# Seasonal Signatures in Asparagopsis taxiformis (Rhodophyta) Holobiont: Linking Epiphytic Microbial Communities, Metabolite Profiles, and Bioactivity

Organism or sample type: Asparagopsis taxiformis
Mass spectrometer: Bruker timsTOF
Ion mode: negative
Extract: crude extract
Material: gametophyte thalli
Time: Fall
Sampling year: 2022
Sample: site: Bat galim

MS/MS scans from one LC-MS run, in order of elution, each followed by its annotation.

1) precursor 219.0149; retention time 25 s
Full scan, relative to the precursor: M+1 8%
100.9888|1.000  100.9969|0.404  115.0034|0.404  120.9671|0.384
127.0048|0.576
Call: The ion is C7H7O8-.
Ranked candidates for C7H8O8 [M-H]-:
O=C1OC(C(=O)O)(C(O)CO)C(=O)C1O: 0.37
O=C(O)OC1=C(O)C(=O)OC1C(O)CO: 0.10
O=C(O)OC1=C(O)C(C(O)CO)OC1=O: 0.06
not listed: 0.47
Assigned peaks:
100.9888 C3HO4-
115.0034 C4H3O4-

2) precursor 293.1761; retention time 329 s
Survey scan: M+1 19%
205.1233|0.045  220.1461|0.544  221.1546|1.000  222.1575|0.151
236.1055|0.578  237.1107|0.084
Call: The ion is C17H25O4-.
Assigned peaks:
205.1233 C13H17O2- (loss of C4H8O2)
220.1461 C14H20O2-•
221.1546 C14H21O2- (loss of C3H4O2)
236.1055 C13H16O4-•

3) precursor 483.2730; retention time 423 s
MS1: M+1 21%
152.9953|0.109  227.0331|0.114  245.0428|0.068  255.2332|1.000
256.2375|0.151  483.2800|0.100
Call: Lipid: LPG 16:0 (C22H45O9P, [M-H]-).
Assigned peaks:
152.9953 C3H6O5P-
227.0331 C6H12O7P-
245.0428 C6H14O8P-
255.2332 C16H31O2-

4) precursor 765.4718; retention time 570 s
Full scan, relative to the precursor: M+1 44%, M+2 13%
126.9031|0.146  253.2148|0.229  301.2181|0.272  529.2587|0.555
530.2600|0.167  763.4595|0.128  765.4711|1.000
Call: Best ion formula, uncertain: C42H70O10P-.
Assigned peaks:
301.2181 C20H29O2-
529.2587 C26H42O9P-
765.4711 precursor

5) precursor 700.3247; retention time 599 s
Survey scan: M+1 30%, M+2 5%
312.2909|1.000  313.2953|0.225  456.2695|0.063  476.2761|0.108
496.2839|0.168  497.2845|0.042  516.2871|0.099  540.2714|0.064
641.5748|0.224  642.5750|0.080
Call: C37H43FN7O6- fits the precursor and fragments; [M-H]- of C37H44FN7O6. Structure not assigned.
Assigned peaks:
540.2714 C30H34N7O3-

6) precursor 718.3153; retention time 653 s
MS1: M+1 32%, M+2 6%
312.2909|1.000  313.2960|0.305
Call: Best formula C37H43F2N7O6 as [M-H]-; not identified further.
